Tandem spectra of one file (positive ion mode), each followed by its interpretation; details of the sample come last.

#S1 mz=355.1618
84.045:33[C4H6NO+] 116.071:100[C5H10NO2+] 117.074:7 129.066:30[C5H9N2O2+] 130.051:4 147.077:6[C5H11N2O3+] 181.097:7[C9H13N2O2+] 195.079:7 209.093:6[C10H13N2O3+] 212.103:8[C9H14N3O3+] 224.081:7 227.103:9[C10H15N2O4+] 240.097:15[C10H14N3O4+] 277.105:5
ID: C15H23N4O6+; most likely C15H22N4O6 as [M+H]+. No structure assigned. RT = 38 s.
Possible structures for C15H22N4O6 [M+H]+ (probability): NC(=O)CCC(NC(=O)C1CCC(=O)N1)C(=O)N1CCCC1C(=O)O (in silico) (0.21) | not listed (0.79)

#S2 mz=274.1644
81.071:9 84.046:11 86.098:7 95.087:10 109.066:7[C7H9O+] 111.081:29[C7H11O+] 125.061:7 128.109:7 129.068:11 130.050:20[C5H8NO3+] 136.077:7[C8H10NO+] 147.078:14 170.120:8 192.140:6 210.152:12 214.147:7 216.123:15[C10H18NO4+ (C3H6O lost)] 228.138:6 228.159:100[C12H22NO3+ (CH2O2 lost)] 229.162:16 239.095:8 257.154:9
ID: C13H24NO5+; most likely C13H23NO5 as [M+H]+. No structure assigned. Class: Carboxylic acids and derivatives. RT = 80 s

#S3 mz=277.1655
87.045:4 91.055:4[C7H7+] 95.050:3 99.045:6 107.087:4 109.066:2 111.081:3 114.103:35[C5H12N3+] 115.088:5 116.035:5 121.066:4 131.131:7 139.077:5 147.044:100[C9H7O2+] 148.047:11 149.023:15 149.097:3 207.140:4 217.134:8[C13H17N2O+ (CH4N2O lost)] 218.117:10 260.138:17[C14H18N3O2+ (NH3 lost)] 277.165:83[precursor]
ID: [M+H]+ of C14H20N4O2. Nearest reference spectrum Coumaroyl agmatine, NC(N)=NCCCCNC(=O)C=Cc1ccc(O)cc1; the fit is partial, so an isomer is as likely. RT = 89 s

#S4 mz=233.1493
83.086:11[C6H11+] 85.040:52[C3H5N2O+] 95.086:15[C7H11+] 97.065:7[C6H9O+] 98.024:12[C4H4NO2+] 103.050:7[C3H7N2O2+] 109.101:7[C8H13+] 111.081:8[C7H11O+] 115.050:14[C4H7N2O2+] 118.050:18[C4H8NO3+] 139.075:17[C8H11O2+ (C2H10N2O2 lost)] 143.070:23[C7H11O3+ (C3H10N2O lost)] 154.122:40[C9H16NO+ (CH5NO3 lost)] 155.107:11[C9H15O2+ (CH6N2O2 lost)] 156.138:6[C9H18NO+ (CH3NO3 lost)] 157.086:12[C8H13O3+ (C2H8N2O lost)] 172.133:26[C9H18NO2+ (CH3NO2 lost)] 174.149:8[C9H20NO2+ (CHNO2 lost)] 199.099:10 217.038:7 217.106:15 233.149:100[precursor]
ID: Ion formula C10H21N2O4+; adduct and structure open. RT = 102 s

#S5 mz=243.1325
81.070:12[C6H9+] 84.045:62[C4H6NO+] 86.097:100[C5H12N+] 95.050:17[C6H7O+] 95.086:13[C7H11+] 99.044:18[C5H7O2+] 101.060:10[C5H9O2+] 105.070:8[C8H9+] 107.086:14[C8H11+] 109.065:9[C7H9O+] 121.101:8[C9H13+] 123.081:33 125.096:13 132.102:74[C6H14NO2+] 149.096:23[C10H13O+ (CH6N2O3 lost)] 151.075:11[C9H11O2+ (C2H8N2O2 lost)] 153.091:12[C9H13O2+ (C2H6N2O2 lost)] 167.107:15[C10H15O2+ (CH4N2O2 lost)] 197.129:57[C10H17N2O2+ (CH2O2 lost)] 198.132:8 207.138:28 243.132:12[precursor]
ID: C11H19N2O4+; most likely C11H18N2O4 as [M+H]+. No structure assigned. Class: Carboxylic acids and derivatives. RT = 119 s.
Possible structures for C11H18N2O4 [M+H]+ (probability): Pyroglutamylleucine, CC(C)CC(NC(=O)C1CCC(=O)N1)C(=O)O (0.13) | CC(C)CC1NC(=O)C(CCC(=O)O)NC1=O (0.03) | not listed (0.84)

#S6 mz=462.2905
85.030:4 86.098:6 87.044:11[C4H7O2+] 89.060:100[C4H9O2+] 90.064:4 99.045:4 101.060:23[C5H9O2+] 112.076:11 133.086:84[C6H13O3+] 134.091:7 137.061:4 145.086:24[C7H13O3+] 163.098:4 169.049:30[C8H9O4+] 173.095:5 177.112:16[C8H17O4+] 189.115:5 195.125:5 203.141:4 207.125:4 445.264:27[C19H41O11+ (NH3 lost)] 446.268:9
ID: C19H44NO11+; most likely C19H40O11 as [M+NH4]+. No structure assigned. Class: Glycerolipids. RT = 120 s

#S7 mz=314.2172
81.070:8[C6H9+] 86.097:10 89.060:74[C4H9O2+] 93.071:8[C7H9+] 95.050:14[C6H7O+] 95.086:8[C7H11+] 99.044:13[C5H7O2+] 102.092:8 103.076:100[C5H11O2+] 105.034:11[C7H5O+] 109.065:10[C7H9O+] 123.081:10 125.060:8[C7H9O2+] 133.086:45[C6H13O3+] 147.101:28[C7H15O3+] 149.060:57[C9H9O2+] 151.041:8 177.112:11 193.138:9 212.164:47[C12H22NO2+] 297.191:41[C13H29O7+ (NH3 lost)] 298.196:8
ID: Ion formula C13H32NO7+; adduct and structure open. RT = 121 s

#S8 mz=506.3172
86.098:3 87.045:11[C4H7O2+] 89.060:100[C4H9O2+] 90.064:6 99.045:4 101.060:17 131.072:3 133.086:93[C6H13O3+] 134.089:7 145.086:20 151.098:3 177.112:17[C8H17O4+] 181.052:3 189.112:8 195.122:8 207.126:3 215.131:2 239.149:5 295.179:2 303.091:3 489.291:23[C21H45O12+ (NH3 lost)] 490.295:6
ID: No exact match. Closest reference: undecaethylene glycol, OCCOCCOCCOCCOCCOCCOCCOCCOCCOCCOCCO ([M+NH4]+ 520.3328), shifted by -14.0157 (-CH2). So [M+NH4]+ of C21H44O12. The formula is firmer than the structure. RT = 129 s

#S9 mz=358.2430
86.097:21 87.045:7[C4H7O2+] 89.060:77[C4H9O2+] 95.049:7[C6H7O+] 99.044:5[C5H7O2+] 103.076:100[C5H11O2+] 104.079:6 109.066:5 112.076:8 123.044:5[C7H7O2+] 133.086:51[C6H13O3+] 134.091:5 144.065:6 147.101:38[C7H15O3+] 172.060:46[C7H10NO4+] 177.112:16[C8H17O4+] 179.072:5 197.120:5 207.066:6 228.138:5 341.216:36[C15H33O8+ (NH3 lost)] 342.224:8
ID: Ion formula C15H36NO8+; adduct and structure open. Class: Organooxygen compounds. RT = 131 s

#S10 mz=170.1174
79.055:37[C6H7+ (C3H9NO2 lost)] 81.070:16[C6H9+ (C3H7NO2 lost)] 83.086:63[C6H11+ (C3H5NO2 lost)] 86.061:12[C4H8NO+ (C5H8O lost)] 89.071:10 93.070:26[C7H9+ (C2H7NO2 lost)] 95.086:10[C7H11+ (C2H5NO2 lost)] 97.102:93[C7H13+ (C2H3NO2 lost)] 98.105:9 100.112:11[C6H14N+ (C3H2O2 lost)] 107.086:89[C8H11+ (CH5NO2 lost)] 108.089:10 109.101:36[C8H13+ (CH3NO2 lost)] 111.081:14[C7H11O+ (C2H5NO lost)] 124.112:44[C8H14N+ (CH2O2 lost)] 125.096:100 126.099:10 135.080:42 142.122:32[C8H16NO+ (CO lost)] 153.091:23[C9H13O2+ (NH3 lost)] 154.122:58 170.117:65[precursor]
ID: Ion formula C9H16NO2+; adduct and structure open. RT = 132 s

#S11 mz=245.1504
95.086:8[C7H11+] 97.102:14[C7H13+] 123.081:10 125.096:18 140.107:16[C8H14NO+] 158.117:10[C8H16NO2+ (C3H5NO2 lost)] 166.123:15[C10H16NO+ (CH5NO3 lost)] 169.086:19[C9H13O3+ (C2H8N2O lost)] 182.118:29[C10H16NO2+ (CH5NO2 lost)] 183.101:11[C10H15O3+ (CH6N2O lost)] 184.133:17[C10H18NO2+ (CH3NO2 lost)] 186.149:11[C10H20NO2+ (CHNO2 lost)] 189.091:7 189.112:31[C9H17O4+ (C2H4N2 lost)] 195.113:9[C10H15N2O2+ (CH6O2 lost)] 200.128:17[C10H18NO3+ (CH3NO lost)] 209.128:100[C11H17N2O2+ (2 H2O lost)] 210.131:16 227.139:55[C11H19N2O3+ (H2O lost)] 228.123:16[C11H18NO4+ (NH3 lost)] 229.107:10 245.150:33[precursor]
ID: Ion formula C11H21N2O4+; adduct and structure open. RT = 136 s

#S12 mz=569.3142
159.080:1 181.049:2 189.091:6[C12H13O2+] 201.091:2 219.101:59[C13H15O3+] 220.105:6 249.112:4[C14H17O4+] 569.314:100[precursor]
ID: Best structure, with high confidence: dodecaethylene glycol, OCCOCCOCCOCCOCCOCCOCCOCCOCCOCCOCCOCCO (C24H50O13, [M+Na]+). Class: Organooxygen compounds. Another ion of the same compound would help confirm this. RT = 142 s

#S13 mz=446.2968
85.030:4 86.097:7 87.044:10[C4H7O2+] 89.060:95[C4H9O2+] 90.064:5 93.071:4 95.051:7 97.066:4 99.044:6[C5H7O2+] 103.076:100[C5H11O2+] 104.080:6 107.087:4 109.066:4 133.086:69[C6H13O3+] 134.091:5 137.061:4 147.101:38[C7H15O3+] 148.107:4 177.112:21[C8H17O4+] 181.049:19[C9H9O4+] 429.271:19[C19H41O10+ (NH3 lost)] 430.280:5
ID: C19H44NO10+; most likely C19H40O10 as [M+NH4]+. No structure assigned. Class: Organooxygen compounds. RT = 146 s.
Possible structures for C19H40O10 [M+NH4]+ (probability): nonaethylene glycol monomethyl ether, COCCOCCOCCOCCOCCOCCOCCOCCOCCO (0.50) | not listed (0.50)

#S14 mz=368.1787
89.060:5[C4H9O2+] 93.070:2 95.050:3 95.086:2 97.065:2 99.044:5[C5H7O2+] 107.086:3 109.065:3 123.080:2 133.086:3 148.050:7[C7H6N3O+] 155.071:2 173.080:3 181.049:4[C9H9O4+] 218.129:46[C12H16N3O+] 219.132:7 236.139:100[C12H18N3O2+] 237.142:16 309.166:2 349.200:3 351.214:6 368.173:4
ID: C17H26N3O6+; most likely C17H25N3O6 as [M+H]+. No structure assigned. Class: Pyrimidine nucleosides. RT = 149 s.
Possible structures for C17H25N3O6 [M+H]+ (probability): CCCCCC(O)c1cnc2ccn(C3OC(CO)C(O)C3O)c(=O)n12 (in silico) (0.15) | not listed (0.85)

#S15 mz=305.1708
79.055:6[C6H7+] 89.060:20[C4H9O2+] 97.102:10[C7H13+] 99.044:6[C5H7O2+] 107.086:13[C8H11+] 124.112:18[C8H14N+] 125.096:20 133.086:10[C6H13O3+] 135.080:9 152.107:17[C9H14NO+] 153.091:17[C9H13O2+] 170.117:100[C9H16NO2+] 171.121:12 181.049:23 189.112:16[C9H17O4+] 213.123:11[C10H17N2O3+ (C3H8O3 lost)] 227.127:9[C12H19O4+ (CH6N2O2 lost)] 249.109:9[C9H17N2O6+ (C4H8 lost)] 270.133:49[C13H20NO5+ (H2O + NH3 lost)] 271.136:9 287.160:22[C13H23N2O5+ (H2O lost)] 289.141:7[C12H21N2O6+ (CH4 lost)]
ID: C13H25N2O6+; most likely C13H24N2O6 as [M+H]+. No structure assigned. RT = 151 s

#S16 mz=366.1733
83.050:11[C5H7O+] 93.070:5[C7H9+] 95.050:7[C6H7O+] 95.086:5[C7H11+] 97.065:5[C6H9O+] 99.044:11[C5H7O2+] 101.060:32[C5H9O2+] 107.086:5[C8H11+] 109.065:7[C7H9O+] 111.044:52[C6H7O2+] 123.081:8 129.055:38[C6H9O3+] 147.065:16[C6H11O4+] 165.091:6[C10H13O2+] 185.081:77[C9H13O4+] 186.084:10 203.091:100[C9H15O5+] 204.095:11 309.167:7 331.138:69[C15H23O8+ (H2O + NH3 lost)] 332.142:16 349.203:14
ID: C15H28NO9+; most likely C15H24O9 as [M+NH4]+. No structure assigned. RT = 155 s.
Possible structures for C15H24O9 [M+NH4]+ (probability): O=C(O)CCCCC(=O)OCC(CO)OC(=O)CCCCC(=O)O (0.30) | O=C(O)CCCCC(=O)OCC(O)COC(=O)CCCCC(=O)O (in silico) (0.10) | not listed (0.60)

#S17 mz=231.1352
79.055:5[C6H7+] 81.070:2 83.086:4 93.070:2 97.102:8[C7H13+] 107.086:9[C8H11+] 124.112:21[C8H14N+] 125.096:10 125.115:2 135.080:5 142.123:4[C8H16NO+ (C2H3NO3 lost)] 152.107:18[C9H14NO+ (CH5NO3 lost)] 153.091:15[C9H13O2+ (CH6N2O2 lost)] 170.117:100[C9H16NO2+ (CH3NO2 lost)] 171.121:13 173.096:2 189.115:5 213.124:8[C10H17N2O3+ (H2O lost)]
ID: C10H19N2O4+; most likely C10H18N2O4 as [M+H]+. No structure assigned. Class: Fatty Acyls. RT = 156 s.
Possible structures for C10H18N2O4 [M+H]+ (probability): NC(=O)NC(=O)CCCCCCCC(=O)O (in silico) (0.22) | not listed (0.78)

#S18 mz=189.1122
79.055:7[C6H7+] 81.070:8[C6H9+] 83.050:2[C5H7O+] 83.086:29[C6H11+] 84.089:2 93.070:4[C7H9+ (C2H8O4 lost)] 97.102:97[C7H13+ (C2H4O4 lost)] 98.105:9 107.086:23[C8H11+ (CH6O4 lost)] 108.089:2 111.081:3[C7H11O+ (C2H6O3 lost)] 125.096:100 126.099:11 133.101:5 135.080:7 143.106:5[C8H15O2+ (CH2O2 lost)] 153.091:6[C9H13O2+ (2 H2O lost)] 171.101:7[C9H15O3+ (H2O lost)] 189.112:41[precursor]
ID: Putatively Azelaic acid (C9H16O4, [M+H]+): O=C(O)CCCCCCCC(=O)O. RT = 168 s

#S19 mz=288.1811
81.071:6[C6H9+] 83.086:11[C6H11+] 86.097:44[C5H12N+] 95.086:6[C7H11+] 97.102:12[C7H13+] 104.071:8[C4H10NO2+] 107.086:8[C8H11+] 111.081:6[C7H11O+] 118.086:35[C5H12NO2+] 125.096:17 132.102:10[C6H14NO2+] 169.086:19[C9H13O3+] 189.112:7[C9H17O4+ (C5H9NO lost)] 209.153:6[C13H21O2+ (CH5NO3 lost)] 224.164:100[C13H22NO2+ (CH2O2 + H2O lost)] 225.168:15 242.175:74[C13H24NO3+ (CH2O2 lost)] 243.178:13 255.159:11 270.171:17[C14H24NO4+ (H2O lost)] 270.242:18 271.174:6
ID: C14H26NO5+; most likely C14H25NO5 as [M+H]+. No structure assigned. RT = 184 s

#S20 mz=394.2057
83.050:9[C5H7O+] 83.086:28[C6H11+] 95.086:11[C7H11+] 99.044:13[C5H7O2+] 101.060:17[C5H9O2+] 107.086:11[C8H11+] 109.065:10[C7H9O+] 111.044:22[C6H7O2+] 111.081:24[C7H11O+] 123.081:10 125.096:26 129.055:18[C6H9O3+] 157.086:17[C8H13O3+] 175.097:35[C8H15O4+] 185.081:27[C9H13O4+] 203.091:28[C9H15O5+] 213.112:100[C11H17O4+] 214.115:15 231.122:57[C11H19O5+] 248.139:24 359.170:77[C17H27O8+ (H2O + NH3 lost)] 360.173:18
ID: C17H32NO9+; most likely C17H28O9 as [M+NH4]+. No structure assigned. RT = 187 s

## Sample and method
Source given for the study: environmental samples
Mass spectrometer: Q-Exactive
Preparation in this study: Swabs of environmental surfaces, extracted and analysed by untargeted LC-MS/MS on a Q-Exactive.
Setting: human habitat
Material: environmental swab
Data set: MS Human Habitat Group 2
Keywords: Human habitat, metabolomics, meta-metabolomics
